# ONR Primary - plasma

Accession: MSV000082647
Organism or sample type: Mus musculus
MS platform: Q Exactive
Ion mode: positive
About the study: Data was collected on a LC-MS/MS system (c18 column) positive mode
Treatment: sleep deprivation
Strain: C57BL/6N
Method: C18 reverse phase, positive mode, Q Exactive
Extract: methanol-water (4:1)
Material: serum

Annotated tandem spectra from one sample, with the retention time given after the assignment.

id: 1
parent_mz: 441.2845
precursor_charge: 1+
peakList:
- [277.2157, 100, "C18H29O2+"]
- [295.2265, 35, "C18H31O3+"]
- [129.0547, 26, "C6H9O3+"]
- [83.0493, 13, "C5H7O+"]
- [69.0338, 13, "C4H5O+"]
- [441.2835, 13, "C24H41O7+ precursor"]
- [81.0336, 12, "C5H5O+"]
- [111.0440, 12, "C6H7O2+"]
- [95.0855, 7, "C7H11+"]
- [278.2188, 6]
- [259.2031, 6]
- [93.0698, 5, "C7H9+"]
- [109.1017, 5, "C8H13+"]
- [165.1274, 5, "C11H17O+"]
- [423.2742, 5, "C24H39O6+ loss of H2O"]
- [249.2222, 5, "C17H29O+"]
- [123.1168, 4, "C9H15+"]
- [119.0854, 4, "C9H11+"]
Annotation: Level 4: C24H41O7+. Retention time: 5.4 min.

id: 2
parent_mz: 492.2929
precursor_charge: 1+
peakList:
- [492.2939, 100, "C23H38N7O5+ precursor"]
- [86.0965, 70, "C5H12N+"]
- [175.1189, 40, "C6H15N4O2+"]
- [70.0654, 25, "C4H8N+"]
- [120.0809, 25, "C8H10N+"]
- [177.1024, 25, "C10H13N2O+"]
- [116.0706, 14, "C5H10NO2+"]
- [158.0925, 12, "C6H12N3O2+"]
- [205.0971, 11, "C11H13N2O2+"]
- [271.1779, 9]
- [156.1131, 9, "C7H14N3O+"]
- [115.0868, 8, "C5H11N2O+"]
- [403.1527, 7]
- [344.3391, 6]
- [132.9574, 6]
- [60.0559, 5]
- [55.8983, 4]
Annotation: Likely formula C23H37N7O5 ([M+H]+, ion C23H38N7O5+). (p = 0.99). Retention time: 3.1 min.
Chance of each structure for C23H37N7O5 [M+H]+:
- CC(C)CC(NC(=O)C(Cc1ccccc1)NC(=O)CN)C(=O)NC(CCCN=C(N)N)C(=O)O: 0.22
- something else: 0.78

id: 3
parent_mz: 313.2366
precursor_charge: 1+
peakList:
- [277.2159, 100, "C18H29O2+ loss of 2 H2O"]
- [121.1011, 75, "C9H13+"]
- [313.2370, 61, "C18H33O4+ precursor"]
- [93.0699, 51, "C7H9+"]
- [95.0855, 48, "C7H11+"]
- [81.0699, 45, "C6H9+"]
- [135.1168, 44, "C10H15+"]
- [69.0702, 37, "C5H9+"]
- [84.9597, 36]
- [83.0856, 33, "C6H11+"]
- [67.0545, 30, "C5H7+"]
- [133.1011, 30, "C10H13+"]
- [107.0856, 30, "C8H11+"]
- [147.1171, 29, "C11H15+"]
- [109.1012, 28, "C8H13+"]
- [97.1011, 28, "C7H13+"]
- [249.2218, 24]
- [248.9008, 22]
Annotation: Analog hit: FA 18:2;O3 | [M+H-H2O]+ | delta +2.0157 | +H2. Ion formula C18H33O4+. Most simply two more hydrogens (a reduced form), position undetermined. The formula is firmer than the structure. Retention time: 5.4 min.

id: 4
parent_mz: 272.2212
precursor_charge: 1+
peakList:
- [95.0856, 100, "C7H11+"]
- [81.0701, 82, "C6H9+"]
- [69.0701, 73, "C5H9+"]
- [84.9599, 40]
- [67.0545, 38, "C5H7+"]
- [208.9549, 37]
- [83.0856, 36, "C6H11+"]
- [192.9110, 30]
- [155.9754, 28]
- [93.0698, 26, "C7H9+"]
- [119.0852, 22, "C9H11+"]
- [249.1277, 21]
- [57.0705, 21, "C4H9+"]
- [76.0394, 20, "C2H6NO2+"]
- [254.9138, 19]
- [189.1832, 17]
- [97.1014, 15, "C7H13+"]
- [51.9166, 14]
Annotation: Ion formula C15H30NO3+; adduct and structure open. (p = 0.99). Retention time: 4.7 min.
Chance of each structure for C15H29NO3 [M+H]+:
- Gly-C13:0, CCCCCCCCCCCCC(=O)NCC(=O)O: 0.13
- something else: 0.87

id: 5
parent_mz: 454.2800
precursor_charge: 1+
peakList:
- [454.2799, 100, "C24H40NO7+ precursor"]
- [290.2112, 66, "C18H28NO2+"]
- [89.0598, 33]
- [133.0859, 12]
- [308.2220, 7, "C18H30NO3+"]
- [87.0442, 5, "C4H7O2+"]
- [436.2689, 4, "C24H38NO6+ loss of H2O"]
- [291.2137, 4]
- [262.2170, 4, "C17H28NO+"]
- [73.0286, 4, "C3H5O2+"]
- [272.2000, 3, "C18H26NO+"]
Annotation: Ion formula C24H40NO7+; adduct and structure open. (p = 0.96). Retention time: 3.7 min.

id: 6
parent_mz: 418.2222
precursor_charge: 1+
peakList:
- [105.0700, 100, "C8H9+"]
- [121.0647, 34, "C8H9O+"]
- [69.0338, 10, "C4H5O+"]
- [147.0653, 6]
Annotation: Formula C22H29N5O2 ([M+Na]+), rings plus double bonds: 11. No structure assigned. Retention time: 5.1 min.

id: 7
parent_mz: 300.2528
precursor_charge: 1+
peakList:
- [130.0863, 100, "C6H12NO2+"]
- [84.0809, 46, "C5H10N+"]
- [102.0913, 42, "C5H12NO+"]
Annotation: Likely formula C17H33NO3 ([M+H]+, ion C17H34NO3+). Likely class: Carboxylic acids and derivatives. (p = 0.81). Retention time: 4.8 min.

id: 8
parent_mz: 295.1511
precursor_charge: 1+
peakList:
- [295.1511, 100, "C14H24NaO5+ precursor"]
- [95.0855, 13, "C7H11+"]
- [84.9597, 6]
- [81.0699, 5, "C6H9+"]
- [248.8503, 5]
- [67.0544, 4, "C5H7+"]
- [93.0698, 4, "C7H9+"]
- [121.1011, 4, "C9H13+"]
- [277.2160, 4]
- [78.0094, 3]
- [97.0650, 3, "C6H9O+"]
- [85.0643, 3, "C5H9O+"]
- [135.1166, 3, "C10H15+"]
- [271.2619, 3]
- [107.0856, 3, "C8H11+"]
- [138.9801, 3]
- [74.0572, 3]
Annotation: Ion formula C14H24NaO5+; adduct and structure open. Another ion of the same compound would help confirm this. (p = 0.94). Retention time: 4.3 min.

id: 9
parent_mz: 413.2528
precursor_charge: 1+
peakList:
- [85.0285, 100, "C4H5O2+"]
- [221.1173, 73, "C13H17O3+"]
- [395.2460, 30]
- [175.1118, 13, "C12H15O+"]
- [203.1065, 11, "C13H15O2+"]
- [219.0865, 7, "C9H15O6+"]
- [277.1788, 6, "C17H25O3+"]
- [83.0492, 5, "C5H7O+"]
- [395.2894, 4]
Annotation: Likely formula C22H36O7 ([M+H]+, ion C22H37O7+). (p = 0.77). Retention time: 5.0 min.

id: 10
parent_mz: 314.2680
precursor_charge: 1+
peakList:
- [130.0862, 100, "C6H12NO2+"]
- [102.0913, 36, "C5H12NO+"]
- [84.0811, 34, "C5H10N+"]
- [57.0703, 16, "C4H9+"]
- [84.9598, 13]
- [141.1271, 12, "C9H17O+"]
- [81.0701, 12, "C6H9+"]
- [67.0546, 7, "C5H7+"]
- [95.0855, 7, "C7H11+"]
- [123.1166, 6, "C9H15+"]
- [277.2157, 6]
- [222.0480, 5]
- [253.2156, 4, "C16H29O2+ loss of C2H7NO"]
- [97.1013, 4, "C7H13+"]
Annotation: Ion formula C18H36NO3+; adduct and structure open. (p = 0.97). Retention time: 5.2 min.

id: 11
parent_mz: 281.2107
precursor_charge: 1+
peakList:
- [99.0440, 100, "C5H7O2+"]
- [95.0855, 68, "C7H11+"]
- [81.0701, 56, "C6H9+"]
- [69.0704, 47, "C5H9+"]
- [57.0703, 42, "C4H9+"]
- [83.0856, 40, "C6H11+"]
- [109.1012, 36, "C8H13+"]
- [67.0546, 36, "C5H7+"]
- [97.1015, 34, "C7H13+"]
- [93.0700, 34, "C7H9+"]
- [135.1167, 29, "C10H15+"]
- [281.2104, 28, "C17H29O3+ precursor"]
- [121.1011, 28, "C9H13+"]
- [123.1167, 26, "C9H15+"]
- [97.0648, 26, "C6H9O+"]
- [107.0854, 23, "C8H11+"]
- [133.1011, 23, "C10H13+"]
- [55.0548, 21, "C4H7+"]
Annotation: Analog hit: FA 18:2;O | [M+H-H2O]+ | delta +1.9793 | +O -CH2. That gives C17H29O3+. The formula is firmer than the structure. Retention time: 5.3 min.

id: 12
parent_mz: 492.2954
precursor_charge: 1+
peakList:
- [492.2947, 100, "C27H42NO7+ precursor"]
- [346.2380, 21, "C21H32NO3+"]
- [89.0600, 6]
- [69.0337, 4, "C4H5O+"]
- [113.0498, 3]
- [352.8209, 3]
- [60.9868, 3]
- [54.0502, 2]
Annotation: Ion formula C27H42NO7+; adduct and structure open. (p = 0.92). Retention time: 4.2 min.
